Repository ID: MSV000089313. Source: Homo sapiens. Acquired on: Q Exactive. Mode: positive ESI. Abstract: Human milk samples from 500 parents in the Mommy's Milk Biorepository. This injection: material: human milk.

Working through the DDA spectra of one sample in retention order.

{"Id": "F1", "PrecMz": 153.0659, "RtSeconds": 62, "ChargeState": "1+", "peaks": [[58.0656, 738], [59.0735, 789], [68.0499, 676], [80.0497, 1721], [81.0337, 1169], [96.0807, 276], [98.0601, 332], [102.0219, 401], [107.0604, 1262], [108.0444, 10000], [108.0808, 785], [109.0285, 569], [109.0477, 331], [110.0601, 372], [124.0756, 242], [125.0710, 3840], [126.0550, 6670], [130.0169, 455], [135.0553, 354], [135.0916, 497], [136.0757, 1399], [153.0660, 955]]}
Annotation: Likely formula C7H8N2O2 ([M+H]+, ion C7H9N2O2+). Confidence 0.85.
Peak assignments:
- 153.0660 precursor
- 126.0550 C6H8NO2+ loss of HCN
- 125.0710 C6H9N2O+ loss of CO
- 109.0285 C6H5O2+ loss of CH4N2
- 108.0444 C6H6NO+ loss of CH3NO
- 107.0604 C6H7N2+ loss of CH2O2
- 81.0337 C5H5O+ loss of C2H4N2O
- 80.0497 C5H6N+ loss of C2H3NO2
- 68.0499 C4H6N+ loss of C3H3NO2

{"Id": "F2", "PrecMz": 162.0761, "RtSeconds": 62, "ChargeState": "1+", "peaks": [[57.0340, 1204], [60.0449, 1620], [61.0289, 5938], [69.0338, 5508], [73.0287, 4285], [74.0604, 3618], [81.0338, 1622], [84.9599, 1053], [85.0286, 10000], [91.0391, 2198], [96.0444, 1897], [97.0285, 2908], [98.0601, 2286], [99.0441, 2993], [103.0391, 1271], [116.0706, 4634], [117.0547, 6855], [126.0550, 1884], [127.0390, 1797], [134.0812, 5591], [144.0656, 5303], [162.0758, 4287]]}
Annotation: Ion formula C6H12NO4+; adduct and structure open. Confidence 1.00.
Peak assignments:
- 162.0758 precursor
- 144.0656 C6H10NO3+ loss of H2O
- 134.0812 C5H12NO3+ loss of CO
- 127.0390 C6H7O3+ loss of H2O + NH3
- 126.0550 C6H8NO2+ loss of 2 H2O
- 117.0547 C5H9O3+ loss of CH3NO
- 116.0706 C5H10NO2+ loss of CH2O2
- 103.0391 C4H7O3+ loss of C2H5NO
- 99.0441 C5H7O2+ loss of CH5NO2
- 98.0601 C5H8NO+ loss of CH2O2 + H2O
- 97.0285 C5H5O2+ loss of CH7NO2
- 96.0444 C5H6NO+ loss of CH6O3
- 91.0391 C3H7O3+ loss of C3H5NO
- 85.0286 C4H5O2+ loss of C2H7NO2
- 81.0338 C5H5O+ loss of CH7NO3
- 74.0604 C3H8NO+ loss of C3H4O3
- 73.0287 C3H5O2+ loss of C3H7NO2
- 69.0338 C4H5O+ loss of C2H7NO3
- 61.0289 C2H5O2+ loss of C4H7NO2
- 60.0449 C2H6NO+ loss of C4H6O3
- 57.0340 C3H5O+ loss of C3H7NO3

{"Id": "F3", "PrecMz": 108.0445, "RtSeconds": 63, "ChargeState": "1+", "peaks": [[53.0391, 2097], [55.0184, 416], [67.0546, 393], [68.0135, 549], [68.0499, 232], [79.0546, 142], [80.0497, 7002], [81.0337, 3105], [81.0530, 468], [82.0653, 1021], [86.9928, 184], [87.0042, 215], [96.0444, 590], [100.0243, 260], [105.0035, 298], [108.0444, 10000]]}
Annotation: Ion formula C6H6NO+; adduct and structure open. Confidence 0.99.
Peak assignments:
- 108.0444 precursor
- 81.0337 C5H5O+ loss of HCN
- 80.0497 C5H6N+ loss of CO
- 68.0135 C3H2NO+ loss of C3H4
- 55.0184 C3H3O+ loss of C3H3N
- 53.0391 C4H5+ loss of C2HNO
Candidates, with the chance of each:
- 3-amino-4-hydroxycyclohexa-2,5-dien-1-one, NC1=CC(=O)C=CC1O as [M+H-H2O]+, p=9%
- Pyridine-3-carbaldehyde, O=Cc1cccnc1 as [M+H]+, p=5%
- none of these, p=86%

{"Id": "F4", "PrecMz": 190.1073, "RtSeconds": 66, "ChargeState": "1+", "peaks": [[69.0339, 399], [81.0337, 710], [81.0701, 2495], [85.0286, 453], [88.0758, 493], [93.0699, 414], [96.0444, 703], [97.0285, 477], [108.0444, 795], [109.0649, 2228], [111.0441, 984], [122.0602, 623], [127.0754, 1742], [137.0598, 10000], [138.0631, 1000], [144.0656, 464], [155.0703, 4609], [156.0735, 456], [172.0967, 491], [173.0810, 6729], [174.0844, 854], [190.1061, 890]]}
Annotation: Ion formula C8H16NO4+; adduct and structure open. Confidence 1.00.
Peak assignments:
- 190.1061 precursor
- 173.0810 C8H13O4+ loss of NH3
- 172.0967 C8H14NO3+ loss of H2O
- 155.0703 C8H11O3+ loss of H2O + NH3
- 137.0598 C8H9O2+ loss of 2 H2O + NH3
- 127.0754 C7H11O2+ loss of CH5NO2
- 111.0441 C6H7O2+ loss of C2H9NO2
- 109.0649 C7H9O+ loss of CH7NO3
- 97.0285 C5H5O2+ loss of C3H11NO2
- 93.0699 C7H9+ loss of CH7NO4
- 85.0286 C4H5O2+ loss of C4H11NO2
- 81.0701 C6H9+ loss of C2H7NO4
- 81.0337 C5H5O+ loss of C3H11NO3

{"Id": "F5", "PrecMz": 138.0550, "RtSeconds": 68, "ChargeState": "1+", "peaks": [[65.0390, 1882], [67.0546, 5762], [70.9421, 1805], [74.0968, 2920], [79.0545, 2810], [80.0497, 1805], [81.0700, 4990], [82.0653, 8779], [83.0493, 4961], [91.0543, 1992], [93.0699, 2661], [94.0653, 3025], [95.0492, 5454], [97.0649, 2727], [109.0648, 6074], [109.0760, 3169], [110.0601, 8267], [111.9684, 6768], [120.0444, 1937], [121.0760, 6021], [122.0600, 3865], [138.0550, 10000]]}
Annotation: Ion formula C7H8NO2+; adduct and structure open. Confidence 0.99.
Peak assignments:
- 138.0550 precursor
- 120.0444 C7H6NO+ loss of H2O
- 110.0601 C6H8NO+ loss of CO
- 95.0492 C6H7O+ loss of HNCO
- 94.0653 C6H8N+ loss of CO2
- 83.0493 C5H7O+ loss of C2HNO
- 82.0653 C5H8N+ loss of C2O2
- 80.0497 C5H6N+ loss of C2H2O2
- 79.0545 C6H7+ loss of CHNO2
- 67.0546 C5H7+ loss of C2HNO2
- 65.0390 C5H5+ loss of C2H3NO2

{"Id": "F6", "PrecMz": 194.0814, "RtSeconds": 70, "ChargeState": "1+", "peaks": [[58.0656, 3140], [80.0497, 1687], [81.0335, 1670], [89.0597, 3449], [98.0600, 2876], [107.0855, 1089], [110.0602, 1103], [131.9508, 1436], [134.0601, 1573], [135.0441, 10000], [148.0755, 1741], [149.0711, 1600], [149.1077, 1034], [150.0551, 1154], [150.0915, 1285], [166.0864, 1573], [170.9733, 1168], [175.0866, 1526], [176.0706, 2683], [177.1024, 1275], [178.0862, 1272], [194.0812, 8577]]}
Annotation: Ion formula C10H12NO3+; adduct and structure open. Confidence 0.99.
Peak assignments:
- 194.0812 precursor
- 176.0706 C10H10NO2+ loss of H2O
- 166.0864 C9H12NO2+ loss of CO
- 150.0915 C9H12NO+ loss of CO2
- 150.0551 C8H8NO2+ loss of C2H4O
- 148.0755 C9H10NO+ loss of CH2O2
- 135.0441 C8H7O2+ loss of C2H5NO
- 134.0601 C8H8NO+ loss of C2H4O2
- 110.0602 C6H8NO+ loss of C4H4O2
- 107.0855 C8H11+ loss of C2HNO3
- 98.0600 C5H8NO+ loss of C5H4O2
- 89.0597 C4H9O2+ loss of C6H3NO
- 81.0335 C5H5O+ loss of C5H7NO2
- 80.0497 C5H6N+ loss of C5H6O3
- 58.0656 C3H8N+ loss of C7H4O3

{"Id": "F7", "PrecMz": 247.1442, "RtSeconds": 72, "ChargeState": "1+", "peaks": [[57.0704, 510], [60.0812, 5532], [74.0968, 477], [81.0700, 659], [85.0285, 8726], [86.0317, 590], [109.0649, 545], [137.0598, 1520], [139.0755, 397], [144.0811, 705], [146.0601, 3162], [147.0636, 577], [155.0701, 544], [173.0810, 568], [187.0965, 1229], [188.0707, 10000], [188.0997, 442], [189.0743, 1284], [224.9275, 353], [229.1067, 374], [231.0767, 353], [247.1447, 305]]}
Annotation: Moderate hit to Hypaphorine, C[N+](C)(C)C(Cc1c[nH]c2ccccc12)C(=O)[O-]; C14H18N2O2 as [M+H]+. The formula is firmer than the structure.
Peak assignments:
- 247.1447 precursor
- 188.0707 C11H10NO2+ loss of C3H9N
- 146.0601 C9H8NO+ loss of C5H11NO
- 144.0811 C10H10N+ loss of C4H9NO2
- 60.0812 C3H10N+ loss of C11H9NO2

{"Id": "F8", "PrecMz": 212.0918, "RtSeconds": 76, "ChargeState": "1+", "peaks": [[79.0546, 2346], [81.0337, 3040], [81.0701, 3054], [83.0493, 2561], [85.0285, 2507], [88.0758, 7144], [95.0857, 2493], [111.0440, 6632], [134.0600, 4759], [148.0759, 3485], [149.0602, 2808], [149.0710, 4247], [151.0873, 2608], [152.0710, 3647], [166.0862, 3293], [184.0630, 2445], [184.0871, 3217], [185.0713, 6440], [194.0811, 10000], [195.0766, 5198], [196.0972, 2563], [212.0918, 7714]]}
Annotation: No confident match or formula.

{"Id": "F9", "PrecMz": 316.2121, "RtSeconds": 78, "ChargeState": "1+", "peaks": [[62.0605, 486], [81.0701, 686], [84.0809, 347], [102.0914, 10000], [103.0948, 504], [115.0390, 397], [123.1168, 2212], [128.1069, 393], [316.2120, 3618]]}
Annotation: Likely formula C16H29NO5 ([M+H]+, ion C16H30NO5+). Confidence 0.92.
Peak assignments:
- 316.2120 precursor
- 123.1168 C9H15+ loss of C7H15NO5
- 102.0914 C5H12NO+
- 81.0701 C6H9+
- 62.0605 C2H8NO+
Candidates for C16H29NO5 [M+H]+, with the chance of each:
- COC(=O)CCC(=O)OCCN1C(C)(C)CC(O)CC1(C)C, p=11%
- CC1(C)CC(OC(=O)CCCC(=O)O)CC(C)(C)N1CCO (in silico), p=3%
- COC(=O)CCC(=O)OC1CC(C)(C)N(CCO)C(C)(C)C1 (in silico), p=3%
- none of these, p=83%

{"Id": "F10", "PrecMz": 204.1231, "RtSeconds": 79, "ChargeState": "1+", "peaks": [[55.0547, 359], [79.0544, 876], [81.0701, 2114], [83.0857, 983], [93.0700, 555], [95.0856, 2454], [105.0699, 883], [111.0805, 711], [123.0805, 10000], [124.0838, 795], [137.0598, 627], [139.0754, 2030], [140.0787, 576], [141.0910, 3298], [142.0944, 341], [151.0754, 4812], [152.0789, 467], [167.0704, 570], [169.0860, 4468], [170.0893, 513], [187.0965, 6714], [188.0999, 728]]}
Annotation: Ion formula C9H18NO4+; adduct and structure open. Confidence 1.00.
Peak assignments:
- 187.0965 C9H15O4+ loss of NH3
- 169.0860 C9H13O3+ loss of H2O + NH3
- 151.0754 C9H11O2+ loss of 2 H2O + NH3
- 141.0910 C8H13O2+ loss of CH5NO2
- 139.0754 C8H11O2+ loss of CH7NO2
- 137.0598 C8H9O2+ loss of CH9NO2
- 123.0805 C8H11O+ loss of CH7NO3
- 111.0805 C7H11O+ loss of C2H7NO3
- 105.0699 C8H9+ loss of CH9NO4
- 95.0856 C7H11+ loss of C2H7NO4
- 93.0700 C7H9+ loss of C2H9NO4
- 83.0857 C6H11+ loss of C3H7NO4
- 81.0701 C6H9+ loss of C3H9NO4
- 79.0544 C6H7+ loss of C3H11NO4

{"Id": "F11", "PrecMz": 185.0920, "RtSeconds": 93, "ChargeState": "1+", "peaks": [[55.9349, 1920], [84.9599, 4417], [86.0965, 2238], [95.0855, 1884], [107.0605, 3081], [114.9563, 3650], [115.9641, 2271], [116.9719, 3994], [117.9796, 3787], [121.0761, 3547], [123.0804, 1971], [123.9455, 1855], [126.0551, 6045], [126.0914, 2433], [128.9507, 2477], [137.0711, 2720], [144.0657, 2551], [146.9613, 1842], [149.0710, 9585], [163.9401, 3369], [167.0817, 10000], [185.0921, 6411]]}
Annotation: Ion formula C8H13N2O3+; adduct and structure open. Confidence 0.97.
Peak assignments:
- 185.0921 precursor
- 167.0817 C8H11N2O2+ loss of H2O
- 149.0710 C8H9N2O+ loss of 2 H2O
- 144.0657 C6H10NO3+ loss of C2H3N
- 137.0711 C7H9N2O+ loss of CH4O2
- 126.0914 C7H12NO+ loss of CHNO2
- 126.0551 C6H8NO2+ loss of C2H5NO
- 121.0761 C7H9N2+ loss of CH2O2 + H2O
- 107.0605 C6H7N2+ loss of C2H6O3
- 95.0855 C7H11+ loss of CH2N2O3
- 86.0965 C5H12N+ loss of C3HNO3
Candidates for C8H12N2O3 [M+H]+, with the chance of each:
- 4-pyrazin-2-ylbutane-1,2,3-triol, OCC(O)C(O)Cc1cnccn1, p=22%
- 3-[3-(hydroxymethyl)pyrazin-2-yl]propane-1,2-diol, OCc1nccnc1CC(O)CO, p=6%
- none of these, p=72%

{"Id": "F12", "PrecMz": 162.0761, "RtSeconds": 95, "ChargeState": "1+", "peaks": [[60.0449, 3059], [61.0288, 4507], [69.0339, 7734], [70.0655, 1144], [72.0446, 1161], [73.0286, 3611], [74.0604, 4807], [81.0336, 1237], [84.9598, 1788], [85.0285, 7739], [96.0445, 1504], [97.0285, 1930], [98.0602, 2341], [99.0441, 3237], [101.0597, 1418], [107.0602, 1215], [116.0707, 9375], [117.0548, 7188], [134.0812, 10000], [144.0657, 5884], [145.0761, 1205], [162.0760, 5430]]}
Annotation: No annotation.

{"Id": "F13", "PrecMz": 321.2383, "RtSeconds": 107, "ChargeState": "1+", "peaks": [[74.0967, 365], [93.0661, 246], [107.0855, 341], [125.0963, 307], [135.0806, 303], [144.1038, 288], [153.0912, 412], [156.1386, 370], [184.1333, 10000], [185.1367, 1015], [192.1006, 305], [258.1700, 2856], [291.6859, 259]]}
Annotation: Unknown.

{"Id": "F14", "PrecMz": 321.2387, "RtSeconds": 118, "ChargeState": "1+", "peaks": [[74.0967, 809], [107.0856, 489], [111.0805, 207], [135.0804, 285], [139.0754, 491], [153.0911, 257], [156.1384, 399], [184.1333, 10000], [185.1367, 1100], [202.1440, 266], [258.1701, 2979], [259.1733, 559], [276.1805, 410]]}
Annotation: No confident match or formula.

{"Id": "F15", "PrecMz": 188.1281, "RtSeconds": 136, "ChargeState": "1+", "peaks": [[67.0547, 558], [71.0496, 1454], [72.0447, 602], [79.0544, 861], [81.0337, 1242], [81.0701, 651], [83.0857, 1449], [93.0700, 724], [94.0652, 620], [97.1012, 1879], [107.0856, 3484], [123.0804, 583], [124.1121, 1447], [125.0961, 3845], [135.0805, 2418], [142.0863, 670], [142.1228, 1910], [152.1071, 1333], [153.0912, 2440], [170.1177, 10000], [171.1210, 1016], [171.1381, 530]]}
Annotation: Likely formula C9H17NO3 ([M+H]+, ion C9H18NO3+). Class: Fatty Acyls. Confidence 0.95.
Peak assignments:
- 170.1177 C9H16NO2+ loss of H2O
- 153.0912 C9H13O2+ loss of H2O + NH3
- 152.1071 C9H14NO+ loss of 2 H2O
- 142.1228 C8H16NO+ loss of CH2O2
- 142.0863 C7H12NO2+ loss of C2H6O
- 135.0805 C9H11O+ loss of 2 H2O + NH3
- 125.0961 C8H13O+ loss of CH5NO2
- 124.1121 C8H14N+ loss of CH2O2 + H2O
- 123.0804 C8H11O+ loss of CH7NO2
- 107.0856 C8H11+ loss of CH7NO3
- 97.1012 C7H13+ loss of C2H5NO3
- 94.0652 C6H8N+ loss of C3H10O3
- 93.0700 C7H9+ loss of C2H9NO3
- 83.0857 C6H11+ loss of C3H7NO3
- 81.0701 C6H9+ loss of C3H9NO3
- 81.0337 C5H5O+ loss of C4H13NO2
- 79.0544 C6H7+ loss of C3H11NO3
- 72.0447 C3H6NO+ loss of C6H12O2
- 71.0496 C4H7O+ loss of C5H11NO2
- 67.0547 C5H7+ loss of C4H11NO3
Candidates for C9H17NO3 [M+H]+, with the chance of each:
- 9-amino-9-oxononanoic acid, NC(=O)CCCCCCCC(=O)O, p=32%
- 8-amino-7-oxononanoic acid, CC(N)C(=O)CCCCCC(=O)O, p=7%
- 8-amino-2-methyl-8-oxooctanoic acid, CC(CCCCCC(N)=O)C(=O)O, p=5%
- none of these, p=56%

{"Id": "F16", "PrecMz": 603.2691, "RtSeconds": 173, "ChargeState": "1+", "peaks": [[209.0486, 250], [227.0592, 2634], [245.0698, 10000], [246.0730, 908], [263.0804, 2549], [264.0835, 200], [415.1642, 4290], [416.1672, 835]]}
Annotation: No annotation.

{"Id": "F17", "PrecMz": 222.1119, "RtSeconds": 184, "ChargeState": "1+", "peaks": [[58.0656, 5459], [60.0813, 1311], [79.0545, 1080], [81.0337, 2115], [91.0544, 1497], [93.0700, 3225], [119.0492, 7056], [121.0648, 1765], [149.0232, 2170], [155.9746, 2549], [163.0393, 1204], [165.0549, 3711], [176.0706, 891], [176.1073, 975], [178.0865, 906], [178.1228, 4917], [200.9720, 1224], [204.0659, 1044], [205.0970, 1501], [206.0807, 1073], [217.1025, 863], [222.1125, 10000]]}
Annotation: Ion formula C12H16NO3+; adduct and structure open. Confidence 0.99.
Peak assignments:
- 222.1125 precursor
- 206.0807 C11H12NO3+ loss of CH4
- 178.1228 C11H16NO+ loss of CO2
- 178.0865 C10H12NO2+ loss of C2H4O
- 176.1073 C11H14NO+ loss of CH2O2
- 176.0706 C10H10NO2+ loss of C2H6O
- 165.0549 C9H9O3+ loss of C3H7N
- 163.0393 C9H7O3+ loss of C3H9N
- 149.0232 C8H5O3+ loss of C4H11N
- 121.0648 C8H9O+ loss of C4H7NO2
- 119.0492 C8H7O+ loss of C4H9NO2
- 93.0700 C7H9+ loss of C5H7NO3
- 91.0544 C7H7+ loss of C5H9NO3
- 81.0337 C5H5O+ loss of C7H11NO2
- 79.0545 C6H7+ loss of C6H9NO3
- 60.0813 C3H10N+ loss of C9H6O3
- 58.0656 C3H8N+ loss of C9H8O3

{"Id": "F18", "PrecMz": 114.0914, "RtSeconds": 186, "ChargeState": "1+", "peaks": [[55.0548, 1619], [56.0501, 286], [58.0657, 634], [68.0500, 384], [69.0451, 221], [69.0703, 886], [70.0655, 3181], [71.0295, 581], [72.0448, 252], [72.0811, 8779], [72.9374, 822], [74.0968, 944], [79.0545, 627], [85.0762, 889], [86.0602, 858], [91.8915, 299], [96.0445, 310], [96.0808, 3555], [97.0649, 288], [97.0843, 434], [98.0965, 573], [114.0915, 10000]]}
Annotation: Ion formula C6H12NO+; adduct and structure open. Confidence 1.00.
Peak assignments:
- 114.0915 precursor
- 96.0808 C6H10N+ loss of H2O
- 86.0602 C4H8NO+ loss of C2H4
- 79.0545 C6H7+ loss of H2O + NH3
- 72.0811 C4H10N+ loss of C2H2O
- 70.0655 C4H8N+ loss of C2H4O
- 69.0703 C5H9+ loss of CH3NO
- 68.0500 C4H6N+ loss of C2H6O
- 58.0657 C3H8N+ loss of C3H4O
- 55.0548 C4H7+ loss of C2H5NO

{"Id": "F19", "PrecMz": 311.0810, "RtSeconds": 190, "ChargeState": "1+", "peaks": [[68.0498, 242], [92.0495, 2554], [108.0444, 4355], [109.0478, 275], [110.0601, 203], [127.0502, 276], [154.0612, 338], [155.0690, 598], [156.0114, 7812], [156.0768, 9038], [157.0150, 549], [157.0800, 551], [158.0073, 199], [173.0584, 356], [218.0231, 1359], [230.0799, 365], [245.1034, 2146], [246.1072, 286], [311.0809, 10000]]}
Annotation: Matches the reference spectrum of Sulfadimethoxine. Formula C12H14N4O4S, ion [M+H]+, structure COc1cc(NS(=O)(=O)c2ccc(N)cc2)nc(OC)n1. The isomer Sulfadoxine (COc1ncnc(NS(=O)(=O)c2ccc(N)cc2)c1OC) fits about as well.
Peak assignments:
- 311.0809 precursor
- 245.1034 C12H13N4O2+ loss of H2O2S
- 218.0231 C6H8N3O4S+ loss of C6H7N
- 156.0768 C6H10N3O2+ loss of C6H5NO2S
- 156.0114 C6H6NO2S+ loss of C6H9N3O2
- 154.0612 C6H8N3O2+ loss of C6H7NO2S
- 127.0502 C5H7N2O2+ loss of C7H8N2O2S
- 110.0601 C6H8NO+
- 108.0444 C6H6NO+
- 92.0495 C6H6N+

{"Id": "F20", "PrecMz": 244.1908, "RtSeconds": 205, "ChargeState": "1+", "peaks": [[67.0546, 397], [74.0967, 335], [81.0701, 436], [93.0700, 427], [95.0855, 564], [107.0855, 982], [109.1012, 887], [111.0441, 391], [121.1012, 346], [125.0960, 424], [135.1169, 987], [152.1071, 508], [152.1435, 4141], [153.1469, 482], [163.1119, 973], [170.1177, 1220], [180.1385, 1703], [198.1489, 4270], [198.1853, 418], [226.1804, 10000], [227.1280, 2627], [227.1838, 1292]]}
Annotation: Ion formula C13H26NO3+; adduct and structure open. Confidence 0.96.
Peak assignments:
- 226.1804 C13H24NO2+ loss of H2O
- 198.1853 C12H24NO+ loss of CH2O2
- 198.1489 C11H20NO2+ loss of C2H6O
- 180.1385 C11H18NO+ loss of C2H8O2
- 170.1177 C9H16NO2+ loss of C4H10O
- 163.1119 C11H15O+ loss of C2H11NO2
- 152.1435 C10H18N+ loss of C3H8O3
- 135.1169 C10H15+ loss of C3H11NO3
- 125.0960 C8H13O+ loss of C5H13NO2
- 109.1012 C8H13+ loss of C5H13NO3
- 107.0855 C8H11+ loss of C5H15NO3
- 95.0855 C7H11+ loss of C6H15NO3
- 93.0700 C7H9+ loss of C6H17NO3
- 81.0701 C6H9+ loss of C7H17NO3

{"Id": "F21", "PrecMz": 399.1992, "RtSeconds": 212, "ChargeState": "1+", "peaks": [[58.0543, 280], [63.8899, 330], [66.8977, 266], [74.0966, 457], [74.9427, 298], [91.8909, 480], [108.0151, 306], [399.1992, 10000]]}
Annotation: No annotation.

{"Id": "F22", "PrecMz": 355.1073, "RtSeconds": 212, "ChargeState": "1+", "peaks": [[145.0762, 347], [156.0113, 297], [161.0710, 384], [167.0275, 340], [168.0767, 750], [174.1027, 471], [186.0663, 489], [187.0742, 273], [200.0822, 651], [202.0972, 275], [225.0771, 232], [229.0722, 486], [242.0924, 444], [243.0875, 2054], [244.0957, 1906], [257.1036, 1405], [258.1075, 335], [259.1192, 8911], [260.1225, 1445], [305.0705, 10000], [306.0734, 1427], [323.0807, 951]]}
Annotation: Likely formula C14H18N4O5S ([M+H]+, ion C14H19N4O5S+). Confidence 0.96.
Peak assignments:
- 323.0807 C13H15N4O4S+ loss of CH4O
- 305.0705 C13H13N4O3S+ loss of CH6O2
- 259.1192 C13H15N4O2+ loss of CH4O3S
- 257.1036 C13H13N4O2+ loss of CH6O3S
- 244.0957 C12H12N4O2+•
- 243.0875 C12H11N4O2+ loss of C2H8O3S
- 242.0924 C13H12N3O2+ loss of CH7NO3S
- 229.0722 C11H9N4O2+ loss of C3H10O3S
- 200.0822 C11H10N3O+ loss of C3H9NO4S
- 186.0663 C10H8N3O+ loss of C4H11NO4S
- 174.1027 C10H12N3+ loss of C4H7NO5S
- 168.0767 C7H10N3O2+ loss of C7H9NO3S

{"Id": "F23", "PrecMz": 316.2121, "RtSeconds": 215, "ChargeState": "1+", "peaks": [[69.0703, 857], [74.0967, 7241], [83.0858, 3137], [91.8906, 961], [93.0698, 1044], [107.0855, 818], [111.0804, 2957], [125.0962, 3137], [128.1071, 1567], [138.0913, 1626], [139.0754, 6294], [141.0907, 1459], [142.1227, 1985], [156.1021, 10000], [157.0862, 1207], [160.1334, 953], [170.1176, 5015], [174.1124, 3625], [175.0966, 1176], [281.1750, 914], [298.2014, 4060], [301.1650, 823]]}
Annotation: Ion formula C16H30NO5+; adduct and structure open. Confidence 0.99.
Peak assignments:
- 298.2014 C16H28NO4+ loss of H2O
- 281.1750 C16H25O4+ loss of H2O + NH3
- 175.0966 C8H15O4+ loss of C8H15NO
- 174.1124 C8H16NO3+ loss of C8H14O2
- 170.1176 C9H16NO2+ loss of C7H14O3
- 160.1334 C8H18NO2+ loss of C8H12O3
- 157.0862 C8H13O3+ loss of C8H17NO2
- 156.1021 C8H14NO2+ loss of C8H16O3
- 142.1227 C8H16NO+ loss of C8H14O4
- 141.0907 C8H13O2+ loss of C8H17NO3
- 139.0754 C8H11O2+ loss of C8H19NO3
- 138.0913 C8H12NO+ loss of C8H18O4
- 128.1071 C7H14NO+ loss of C9H16O4
- 125.0962 C8H13O+ loss of C8H17NO4
- 111.0804 C7H11O+
- 107.0855 C8H11+
- 93.0698 C7H9+
- 83.0858 C6H11+
- 74.0967 C4H12N+
- 69.0703 C5H9+

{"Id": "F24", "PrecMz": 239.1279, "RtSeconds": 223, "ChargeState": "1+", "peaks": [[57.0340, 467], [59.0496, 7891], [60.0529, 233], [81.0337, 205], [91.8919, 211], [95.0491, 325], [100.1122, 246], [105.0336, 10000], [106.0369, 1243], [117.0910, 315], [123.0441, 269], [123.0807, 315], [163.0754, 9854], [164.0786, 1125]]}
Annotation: Likely formula C13H18O4 ([M+H]+, ion C13H19O4+). Class: Benzene and substituted derivatives. Confidence 0.98.
Peak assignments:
- 163.0754 C10H11O2+ loss of C3H8O2
- 105.0336 C7H5O+ loss of C6H14O3
- 59.0496 C3H7O+ loss of C10H12O3
- 57.0340 C3H5O+ loss of C10H14O3
Candidates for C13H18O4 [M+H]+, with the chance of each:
- 1-(1-hydroxypropan-2-yloxy)propan-2-yl benzoate, CC(CO)OCC(C)OC(=O)c1ccccc1, p=5%
- 3-(3-hydroxypropoxy)propyl benzoate, O=C(OCCCOCCCO)c1ccccc1, p=4%
- 1-(2-hydroxypropoxy)propan-2-yl benzoate, CC(O)COCC(C)OC(=O)c1ccccc1, p=3%
- none of these, p=88%

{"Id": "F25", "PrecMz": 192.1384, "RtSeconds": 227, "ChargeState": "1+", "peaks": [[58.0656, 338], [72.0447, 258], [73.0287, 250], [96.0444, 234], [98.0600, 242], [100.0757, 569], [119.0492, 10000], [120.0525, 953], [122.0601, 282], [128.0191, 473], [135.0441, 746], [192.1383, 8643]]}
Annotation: Ion formula C12H18NO+; adduct and structure open. Confidence 1.00.
Peak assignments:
- 192.1383 precursor
- 119.0492 C8H7O+ loss of C4H11N
- 100.0757 C5H10NO+ loss of C7H8
